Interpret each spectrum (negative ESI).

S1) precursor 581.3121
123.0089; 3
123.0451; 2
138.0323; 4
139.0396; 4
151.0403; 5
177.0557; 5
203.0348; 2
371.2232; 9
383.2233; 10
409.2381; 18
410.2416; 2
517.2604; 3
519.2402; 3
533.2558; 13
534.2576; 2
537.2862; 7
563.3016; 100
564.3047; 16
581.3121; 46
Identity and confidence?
Fragment formulas: 563.3016 C34H43O7-, 409.2381 C26H33O4-. Best ion formula, uncertain: C34H45O8-. Energy setting: 27.5.

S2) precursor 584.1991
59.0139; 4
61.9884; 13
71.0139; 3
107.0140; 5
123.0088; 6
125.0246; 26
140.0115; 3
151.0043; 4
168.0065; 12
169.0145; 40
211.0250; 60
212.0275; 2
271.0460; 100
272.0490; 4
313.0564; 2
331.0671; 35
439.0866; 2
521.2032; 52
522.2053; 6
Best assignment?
Peaks explained: 271.0460 C11H11O8-, 211.0250 C9H7O6-, 169.0145 C7H5O5-. Ion formula C26H34NO14-; adduct and structure open. Energy setting: 27.5.

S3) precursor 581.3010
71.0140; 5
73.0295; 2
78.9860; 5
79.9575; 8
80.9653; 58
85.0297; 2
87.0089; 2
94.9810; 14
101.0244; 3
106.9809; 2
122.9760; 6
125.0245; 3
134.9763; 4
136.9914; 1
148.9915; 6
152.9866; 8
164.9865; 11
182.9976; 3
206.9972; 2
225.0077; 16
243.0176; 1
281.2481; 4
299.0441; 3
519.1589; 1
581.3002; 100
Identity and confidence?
C27H49O11S-; most likely C27H50O11S as [M-H]-. No structure assigned. Class: Glycerolipids. Energy setting: 27.5.

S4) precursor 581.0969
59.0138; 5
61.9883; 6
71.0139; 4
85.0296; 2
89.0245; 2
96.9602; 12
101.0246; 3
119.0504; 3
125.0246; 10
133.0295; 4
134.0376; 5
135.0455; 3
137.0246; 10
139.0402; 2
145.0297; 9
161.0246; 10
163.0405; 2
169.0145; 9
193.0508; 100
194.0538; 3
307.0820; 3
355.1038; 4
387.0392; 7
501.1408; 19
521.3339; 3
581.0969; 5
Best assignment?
Assigned ions: 501.1408 C25H25O11-, 193.0508 C10H9O4-, 96.9602 HO4S-. Best ion formula, uncertain: C25H25O14S-. Energy setting: 27.5.

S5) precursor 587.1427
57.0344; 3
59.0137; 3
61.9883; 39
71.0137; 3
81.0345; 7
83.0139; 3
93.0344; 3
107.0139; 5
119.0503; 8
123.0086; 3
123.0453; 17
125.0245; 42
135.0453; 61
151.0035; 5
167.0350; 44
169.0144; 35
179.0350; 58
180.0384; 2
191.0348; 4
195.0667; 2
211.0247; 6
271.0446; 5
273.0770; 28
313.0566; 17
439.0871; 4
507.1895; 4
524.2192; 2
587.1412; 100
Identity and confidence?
Peaks explained: 179.0350 C9H7O4-, 135.0453 C8H7O2-. Ion formula C28H27O14-; adduct and structure open. Class: Flavonoids. Energy setting: 27.5.

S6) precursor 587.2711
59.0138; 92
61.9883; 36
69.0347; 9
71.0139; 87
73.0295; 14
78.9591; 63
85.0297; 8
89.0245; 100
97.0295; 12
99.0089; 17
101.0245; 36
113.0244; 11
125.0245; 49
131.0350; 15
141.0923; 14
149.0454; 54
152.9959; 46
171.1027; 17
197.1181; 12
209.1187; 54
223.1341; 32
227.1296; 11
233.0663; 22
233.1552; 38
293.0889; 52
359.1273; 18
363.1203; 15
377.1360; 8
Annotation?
Assigned ions: 89.0245 C3H5O3-, 59.0138 C2H3O2-. Ion formula C28H43O13-; adduct and structure open. Energy setting: 27.5.

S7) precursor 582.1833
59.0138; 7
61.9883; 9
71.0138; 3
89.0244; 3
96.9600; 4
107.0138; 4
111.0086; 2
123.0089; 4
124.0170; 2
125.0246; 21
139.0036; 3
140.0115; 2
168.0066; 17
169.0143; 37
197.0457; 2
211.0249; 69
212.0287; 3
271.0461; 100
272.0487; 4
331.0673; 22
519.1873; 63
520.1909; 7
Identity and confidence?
Peaks explained: 331.0673 C13H15O10-, 271.0461 C11H11O8-, 211.0249 C9H7O6-, 169.0143 C7H5O5-. Best ion formula, uncertain: C26H32NO14-. Energy setting: 27.5.

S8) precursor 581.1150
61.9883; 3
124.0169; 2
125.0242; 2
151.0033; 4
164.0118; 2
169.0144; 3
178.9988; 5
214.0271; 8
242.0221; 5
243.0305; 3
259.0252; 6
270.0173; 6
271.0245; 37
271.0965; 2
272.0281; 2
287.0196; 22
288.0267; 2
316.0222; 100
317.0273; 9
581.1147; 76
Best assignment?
C25H25O16-; most likely C25H26O16 as [M-H]-. No structure assigned. Class: Flavonoids. Energy setting: 27.5.

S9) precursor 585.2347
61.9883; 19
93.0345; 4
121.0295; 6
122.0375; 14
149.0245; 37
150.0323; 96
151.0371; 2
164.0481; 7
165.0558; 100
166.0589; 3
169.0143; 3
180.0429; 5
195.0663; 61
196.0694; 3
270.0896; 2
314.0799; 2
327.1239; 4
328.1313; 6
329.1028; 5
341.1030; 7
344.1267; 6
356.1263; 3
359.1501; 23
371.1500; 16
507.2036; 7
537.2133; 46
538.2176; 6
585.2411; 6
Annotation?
Main product ions: 195.0663 C10H11O4-, 165.0558 C9H9O3-. Ion formula C31H37O11-; adduct and structure open. Energy setting: 27.5.

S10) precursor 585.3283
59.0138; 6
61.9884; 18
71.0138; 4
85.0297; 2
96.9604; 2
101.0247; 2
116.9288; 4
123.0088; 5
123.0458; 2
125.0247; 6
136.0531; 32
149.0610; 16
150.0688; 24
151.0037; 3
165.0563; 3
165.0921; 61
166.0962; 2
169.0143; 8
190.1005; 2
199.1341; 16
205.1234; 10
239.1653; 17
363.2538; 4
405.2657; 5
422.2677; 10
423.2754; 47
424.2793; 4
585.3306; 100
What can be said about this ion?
Main product ions: 423.2754 C24H39O6-, 239.1653 C14H23O3-, 165.0921 C10H13O2-. Ion formula C30H49O11-; adduct and structure open. Energy setting: 27.5.

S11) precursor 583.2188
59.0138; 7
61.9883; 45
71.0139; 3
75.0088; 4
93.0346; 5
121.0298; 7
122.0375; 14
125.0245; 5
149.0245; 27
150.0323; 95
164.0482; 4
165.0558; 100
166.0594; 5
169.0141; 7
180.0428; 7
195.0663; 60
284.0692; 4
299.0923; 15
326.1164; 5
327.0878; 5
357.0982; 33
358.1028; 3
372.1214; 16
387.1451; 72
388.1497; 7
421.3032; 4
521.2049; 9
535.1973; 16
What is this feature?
Main product ions: 387.1451 C21H23O7-, 357.0982 C19H17O7-, 195.0663 C10H11O4-, 165.0558 C9H9O3-. Ion formula C31H35O11-; adduct and structure open. Class: Furanoid lignans. Energy setting: 27.5.

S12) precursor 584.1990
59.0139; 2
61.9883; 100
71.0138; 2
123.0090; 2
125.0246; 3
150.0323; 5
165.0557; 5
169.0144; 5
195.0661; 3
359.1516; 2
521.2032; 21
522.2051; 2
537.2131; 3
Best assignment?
Main product ions: 169.0144 C7H5O5-, 165.0557 C9H9O3-. The ion is best explained as C26H34NO14-. Energy setting: 27.5.

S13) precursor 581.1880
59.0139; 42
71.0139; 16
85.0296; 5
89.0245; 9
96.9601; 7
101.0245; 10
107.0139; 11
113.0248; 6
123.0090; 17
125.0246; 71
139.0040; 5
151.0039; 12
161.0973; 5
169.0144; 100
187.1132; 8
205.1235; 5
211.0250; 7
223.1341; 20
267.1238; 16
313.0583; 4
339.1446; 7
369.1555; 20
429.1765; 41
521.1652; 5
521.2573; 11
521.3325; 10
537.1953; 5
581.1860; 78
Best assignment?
C27H33O14-; most likely C27H34O14 as [M-H]-. No structure assigned. Energy setting: 27.5.

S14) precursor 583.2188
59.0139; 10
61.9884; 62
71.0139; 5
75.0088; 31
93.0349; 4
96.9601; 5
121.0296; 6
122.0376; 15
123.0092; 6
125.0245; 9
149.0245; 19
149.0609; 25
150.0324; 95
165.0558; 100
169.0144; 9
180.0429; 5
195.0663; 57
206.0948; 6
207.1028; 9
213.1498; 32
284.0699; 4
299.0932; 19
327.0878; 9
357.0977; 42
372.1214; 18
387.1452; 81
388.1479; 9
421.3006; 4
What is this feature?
Assigned ions: 387.1452 C21H23O7-, 357.0977 C19H17O7-, 213.1498 C12H21O3-, 195.0663 C10H11O4-, 165.0558 C9H9O3-, 75.0088 C2H3O3-. Ion formula C31H35O11-; adduct and structure open. Energy setting: 27.5.

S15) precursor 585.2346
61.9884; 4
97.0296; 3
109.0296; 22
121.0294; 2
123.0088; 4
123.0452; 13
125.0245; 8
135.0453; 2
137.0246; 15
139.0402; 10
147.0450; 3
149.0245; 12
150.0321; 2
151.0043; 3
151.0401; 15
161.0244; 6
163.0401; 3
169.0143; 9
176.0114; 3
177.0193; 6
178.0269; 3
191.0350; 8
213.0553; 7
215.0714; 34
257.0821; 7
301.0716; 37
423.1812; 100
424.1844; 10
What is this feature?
Peaks explained: 423.1812 C25H27O6-, 301.0716 C16H13O6-. C31H37O11-; most likely C31H38O11 as [M-H]-. No structure assigned. Energy setting: 27.5.

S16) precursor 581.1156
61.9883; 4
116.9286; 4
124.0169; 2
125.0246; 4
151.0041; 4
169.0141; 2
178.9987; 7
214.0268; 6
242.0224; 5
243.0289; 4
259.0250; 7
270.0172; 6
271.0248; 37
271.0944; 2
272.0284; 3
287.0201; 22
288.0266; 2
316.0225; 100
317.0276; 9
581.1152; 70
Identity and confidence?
C25H25O16-; most likely C25H26O16 as [M-H]-. No structure assigned. Class: Flavonoids. Energy setting: 27.5.

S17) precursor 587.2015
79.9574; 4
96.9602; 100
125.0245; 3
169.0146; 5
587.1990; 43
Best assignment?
Fragment formulas: 169.0146 C7H5O5-, 96.9602 HO4S-. C23H39O15S- fits the precursor and fragments; [M+HCOO]- of C22H38O13S. Structure not assigned. Energy setting: 27.5.

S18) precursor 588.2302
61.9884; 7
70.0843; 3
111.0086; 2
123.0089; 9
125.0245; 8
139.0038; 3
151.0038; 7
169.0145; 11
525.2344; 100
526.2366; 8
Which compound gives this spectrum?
Fragment formulas: 169.0145 C7H5O5-, 125.0245 C6H5O3-. Precursor ion composition C26H38NO14-; no structure assigned. Energy setting: 27.5.

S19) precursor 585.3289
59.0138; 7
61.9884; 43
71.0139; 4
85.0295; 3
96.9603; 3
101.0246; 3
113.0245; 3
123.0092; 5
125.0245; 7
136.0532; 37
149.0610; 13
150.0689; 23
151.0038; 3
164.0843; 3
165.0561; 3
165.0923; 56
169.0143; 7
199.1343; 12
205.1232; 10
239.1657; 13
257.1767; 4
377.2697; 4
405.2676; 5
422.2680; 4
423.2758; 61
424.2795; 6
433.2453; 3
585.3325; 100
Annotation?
Assigned ions: 423.2758 C24H39O6-, 239.1657 C14H23O3-, 165.0923 C10H13O2-, 149.0610 C9H9O2-. Ion formula C30H49O11-; adduct and structure open. Energy setting: 27.5.

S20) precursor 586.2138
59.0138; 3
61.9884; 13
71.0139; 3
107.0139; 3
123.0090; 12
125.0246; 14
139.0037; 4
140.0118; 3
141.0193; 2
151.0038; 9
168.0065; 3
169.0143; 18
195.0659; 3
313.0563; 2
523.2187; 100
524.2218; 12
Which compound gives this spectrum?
Fragment formulas: 169.0143 C7H5O5-, 125.0246 C6H5O3-. Level 4: C26H36NO14-. Energy setting: 27.5.

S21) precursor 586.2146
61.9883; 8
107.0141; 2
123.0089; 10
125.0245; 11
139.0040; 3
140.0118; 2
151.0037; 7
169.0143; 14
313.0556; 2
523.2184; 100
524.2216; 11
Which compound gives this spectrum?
No annotation. Energy setting: 27.5.

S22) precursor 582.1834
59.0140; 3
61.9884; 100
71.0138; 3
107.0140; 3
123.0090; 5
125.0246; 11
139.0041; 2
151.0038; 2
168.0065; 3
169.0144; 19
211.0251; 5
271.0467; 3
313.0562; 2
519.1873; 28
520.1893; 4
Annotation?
Fragments: 211.0251 C9H7O6-, 169.0144 C7H5O5-, 125.0246 C6H5O3-. Precursor ion composition C26H32NO14-; no structure assigned. Energy setting: 27.5.

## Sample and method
Organism listed for the study: Syzygium hancei
MS platform: Q Exactive
Study: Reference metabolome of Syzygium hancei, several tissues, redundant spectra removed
